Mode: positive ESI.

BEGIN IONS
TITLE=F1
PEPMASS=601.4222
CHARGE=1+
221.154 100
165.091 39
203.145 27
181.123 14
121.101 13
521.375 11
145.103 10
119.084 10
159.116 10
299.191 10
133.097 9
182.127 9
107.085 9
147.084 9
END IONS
The ion is C40H57O4+. Likely class: Prenol lipids. (p = 1.00). Retention time: 186 s. CE 20.
Fragment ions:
107.085 = C8H11+
119.084 = C9H11+
121.101 = C9H13+
159.116 = C12H15+
165.091 = C10H13O2+
181.123 = C11H17O2+
203.145 = C14H19O+
221.154 = C14H21O2+
521.375 = C38H49O+ (C2H8O3 lost)

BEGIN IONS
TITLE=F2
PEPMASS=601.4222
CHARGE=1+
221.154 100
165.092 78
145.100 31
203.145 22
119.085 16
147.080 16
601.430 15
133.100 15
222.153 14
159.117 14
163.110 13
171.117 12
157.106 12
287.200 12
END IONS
The ion is C40H57O4+. Likely class: Prenol lipids. (p = 1.00). Retention time: 187 s. CE 20.
Fragment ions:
119.085 = C9H11+
133.100 = C10H13+
145.100 = C11H13+
147.080 = C10H11O+
159.117 = C12H15+
163.110 = C11H15O+
165.092 = C10H13O2+
171.117 = C13H15+
203.145 = C14H19O+
221.154 = C14H21O2+
287.200 = C19H27O2+
601.430 = precursor

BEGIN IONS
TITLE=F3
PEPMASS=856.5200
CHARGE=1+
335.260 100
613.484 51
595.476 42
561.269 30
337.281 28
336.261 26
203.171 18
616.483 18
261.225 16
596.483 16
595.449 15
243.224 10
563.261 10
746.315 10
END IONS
The ion is best explained as C45H78NO12S+. Retention time: 194 s. CE 20.
Fragment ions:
261.225 = C15H33OS+
561.269 = C27H45O10S+

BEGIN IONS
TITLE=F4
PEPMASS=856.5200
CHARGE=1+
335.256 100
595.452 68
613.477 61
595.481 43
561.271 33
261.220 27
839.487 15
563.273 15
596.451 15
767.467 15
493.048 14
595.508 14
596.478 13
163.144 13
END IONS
Head-group and chain ions give sulfoquinovosyldiacylglycerol: SQDG 18:3_18:3, C45H74O12S, [M+NH4]+. Retention time: 194 s. CE 20.
Fragment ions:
261.220 = C18H29O+
335.256 = C21H35O3+
561.271 = C27H45O10S+

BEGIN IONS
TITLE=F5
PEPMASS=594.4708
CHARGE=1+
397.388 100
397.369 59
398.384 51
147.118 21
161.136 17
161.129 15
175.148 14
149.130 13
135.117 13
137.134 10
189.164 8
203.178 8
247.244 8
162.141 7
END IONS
The ion is C35H64NO6+. (p = 0.99). Retention time: 202 s. CE 20.
Fragment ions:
135.117 = C10H15+
137.134 = C10H17+
147.118 = C11H15+
175.148 = C13H19+
189.164 = C14H21+
203.178 = C15H23+
247.244 = C18H31+
397.369 = C25H49O3+

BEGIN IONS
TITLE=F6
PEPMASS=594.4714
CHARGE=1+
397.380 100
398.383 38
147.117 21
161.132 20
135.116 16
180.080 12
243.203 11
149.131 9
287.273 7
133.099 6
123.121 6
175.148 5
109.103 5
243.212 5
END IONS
The ion is C35H64NO6+. Likely class: Steroids and steroid derivatives. (p = 0.97). Retention time: 205 s. CE 20.
Fragment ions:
109.103 = C8H13+
135.116 = C10H15+
147.117 = C11H15+
149.131 = C11H17+
161.132 = C12H17+
175.148 = C13H19+
180.080 = C13H10N+
243.212 = C18H27+
287.273 = C21H35+
397.380 = C29H49+

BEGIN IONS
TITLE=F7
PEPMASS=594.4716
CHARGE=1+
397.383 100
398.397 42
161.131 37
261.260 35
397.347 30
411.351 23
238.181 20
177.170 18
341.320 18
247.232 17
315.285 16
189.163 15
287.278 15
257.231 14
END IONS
The ion is C35H64NO6+. (p = 0.90). Retention time: 208 s. CE 20.
Fragment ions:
161.131 = C12H17+
189.163 = C14H21+
238.181 = C14H24NO2+
261.260 = C19H33+
341.320 = C25H41+
397.383 = C29H49+
398.397 = C25H52NO2+
411.351 = C25H47O4+

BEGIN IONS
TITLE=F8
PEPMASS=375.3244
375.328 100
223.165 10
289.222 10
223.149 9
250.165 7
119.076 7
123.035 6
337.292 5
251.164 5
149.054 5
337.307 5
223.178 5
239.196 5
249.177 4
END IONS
No annotation. Retention time: 209 s. CE 20.

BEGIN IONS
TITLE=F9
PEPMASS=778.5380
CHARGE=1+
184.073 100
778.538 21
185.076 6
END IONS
C44H77NO8P+; most likely C44H76NO8P as [M+H]+. No structure assigned. Likely class: Glycerophospholipids. (p = 0.96). Retention time: 215 s. CE 20.
Fragment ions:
184.073 = C5H15NO4P+
778.538 = precursor

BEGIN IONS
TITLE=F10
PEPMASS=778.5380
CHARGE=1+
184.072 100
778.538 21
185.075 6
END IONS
C44H77NO8P+; most likely C44H76NO8P as [M+H]+. No structure assigned. (p = 0.96). Retention time: 216 s. CE 20.
Fragment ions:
184.072 = C5H15NO4P+
778.538 = precursor

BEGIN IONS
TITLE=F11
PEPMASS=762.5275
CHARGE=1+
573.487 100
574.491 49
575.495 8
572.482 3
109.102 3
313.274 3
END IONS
The ion is C40H77NO10P+. Likely class: Glycerophospholipids. (p = 0.98). Retention time: 217 s. CE 20.
Fragment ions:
573.487 = C37H65O4+

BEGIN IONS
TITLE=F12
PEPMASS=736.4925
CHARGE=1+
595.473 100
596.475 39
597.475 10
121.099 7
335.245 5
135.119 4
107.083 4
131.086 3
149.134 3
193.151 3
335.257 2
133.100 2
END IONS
PE 36:6, C41H70NO8P, [M+H]+; phosphatidylethanolamine by its class-specific fragments. Retention time: 218 s. CE 20.
Fragment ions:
595.473 = C39H63O4+

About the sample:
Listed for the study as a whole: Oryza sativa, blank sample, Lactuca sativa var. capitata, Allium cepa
MS platform: Waters Xevo G2 Q-Tof
This injection: tissue: shoot system; organism: Houttuynia cordata
Project: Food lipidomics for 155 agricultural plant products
